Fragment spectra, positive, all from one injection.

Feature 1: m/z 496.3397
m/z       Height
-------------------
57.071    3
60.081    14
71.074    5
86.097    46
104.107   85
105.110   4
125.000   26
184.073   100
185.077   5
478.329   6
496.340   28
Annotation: lysophosphatidylcholine; LPC 16:0; C24H50NO7P; [M+H]+. RT = 3.3 min.
Peak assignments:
- 496.340 = precursor
- 478.329 = C24H49NO6P+ loss of H2O
- 184.073 = C5H15NO4P+
- 125.000 = C2H6O4P+
- 104.107 = C5H14NO+
- 86.097 = C5H12N+
- 60.081 = C3H10N+

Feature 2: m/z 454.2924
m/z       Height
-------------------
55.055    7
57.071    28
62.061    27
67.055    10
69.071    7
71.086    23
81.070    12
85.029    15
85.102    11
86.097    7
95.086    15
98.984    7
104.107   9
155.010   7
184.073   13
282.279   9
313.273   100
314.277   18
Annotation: Composition C21H45NO7P+; not identified further. Likely class: Glycerophospholipids. RT = 3.3 min.
Peak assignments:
- 313.273 = C19H37O3+ loss of C2H8NO4P
- 282.279 = C18H36NO+ loss of C3H9O6P
- 184.073 = C5H15NO4P+
- 155.010 = C3H8O5P+
- 104.107 = C5H14NO+
- 98.984 = H4O4P+
- 95.086 = C7H11+
- 86.097 = C5H12N+
- 85.102 = C6H13+
- 85.029 = C4H5O2+
- 81.070 = C6H9+
- 71.086 = C5H11+
- 69.071 = C5H9+
- 67.055 = C5H7+
- 62.061 = C2H8NO+
- 57.071 = C4H9+
- 55.055 = C4H7+

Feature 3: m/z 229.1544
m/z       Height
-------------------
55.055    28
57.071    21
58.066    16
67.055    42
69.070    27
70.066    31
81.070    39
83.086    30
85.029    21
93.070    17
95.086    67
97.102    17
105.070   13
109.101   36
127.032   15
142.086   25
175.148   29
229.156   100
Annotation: Composition C11H21N2O3+; not identified further. RT = 3.3 min.
Peak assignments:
- 229.156 = precursor
- 142.086 = C7H12NO2+ loss of C4H9NO
- 109.101 = C8H13+ loss of C3H8N2O3
- 105.070 = C8H9+ loss of C3H12N2O3
- 97.102 = C7H13+ loss of C4H8N2O3
- 95.086 = C7H11+ loss of C4H10N2O3
- 93.070 = C7H9+ loss of C4H12N2O3
- 85.029 = C4H5O2+ loss of C7H16N2O
- 83.086 = C6H11+ loss of C5H10N2O3
- 81.070 = C6H9+ loss of C5H12N2O3
- 70.066 = C4H8N+ loss of C7H13NO3
- 69.070 = C5H9+ loss of C6H12N2O3
- 67.055 = C5H7+ loss of C6H14N2O3
- 58.066 = C3H8N+ loss of C8H13NO3
- 57.071 = C4H9+ loss of C7H12N2O3
- 55.055 = C4H7+ loss of C7H14N2O3

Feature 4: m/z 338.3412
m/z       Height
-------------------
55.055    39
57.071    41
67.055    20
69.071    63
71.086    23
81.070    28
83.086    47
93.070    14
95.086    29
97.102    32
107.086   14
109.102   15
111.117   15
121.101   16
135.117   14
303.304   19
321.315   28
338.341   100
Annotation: Lipid FA 22:1 amide (C22H43NO, [M+H]+), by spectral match. Double-bond position and branching are not determined. Class: fatty acid amide. RT = 3.4 min.
Peak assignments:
- 338.341 = precursor
- 321.315 = C22H41O+ loss of NH3
- 303.304 = C22H39+ loss of H2O + NH3
- 135.117 = C10H15+
- 121.101 = C9H13+
- 111.117 = C8H15+
- 109.102 = C8H13+
- 107.086 = C8H11+
- 97.102 = C7H13+
- 95.086 = C7H11+
- 93.070 = C7H9+
- 83.086 = C6H11+
- 81.070 = C6H9+
- 71.086 = C5H11+
- 69.071 = C5H9+
- 67.055 = C5H7+
- 57.071 = C4H9+
- 55.055 = C4H7+

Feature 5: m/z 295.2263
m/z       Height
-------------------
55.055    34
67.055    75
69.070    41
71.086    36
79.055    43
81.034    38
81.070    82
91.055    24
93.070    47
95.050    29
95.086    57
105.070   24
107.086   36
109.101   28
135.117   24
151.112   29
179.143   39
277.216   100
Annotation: Composition C18H31O3+; not identified further. RT = 3.4 min.
Peak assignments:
- 277.216 = C18H29O2+ loss of H2O
- 179.143 = C12H19O+ loss of C6H12O2
- 151.112 = C10H15O+ loss of C8H16O2
- 135.117 = C10H15+ loss of C8H16O3
- 109.101 = C8H13+ loss of C10H18O3
- 107.086 = C8H11+ loss of C10H20O3
- 105.070 = C8H9+ loss of C10H22O3
- 95.086 = C7H11+
- 95.050 = C6H7O+
- 93.070 = C7H9+
- 91.055 = C7H7+
- 81.070 = C6H9+
- 81.034 = C5H5O+
- 79.055 = C6H7+
- 71.086 = C5H11+
- 69.070 = C5H9+
- 67.055 = C5H7+
- 55.055 = C4H7+

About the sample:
Sample origin: Mus musculus
MS platform: Q Exactive
Treatment: vehicle
Latitude and longitude as deposited: 35.19 N, 97.44 W
Extract: methanol-water (1:1)
Method: C8 column, positive mode, Q Exactive
Material: heart slices
Study: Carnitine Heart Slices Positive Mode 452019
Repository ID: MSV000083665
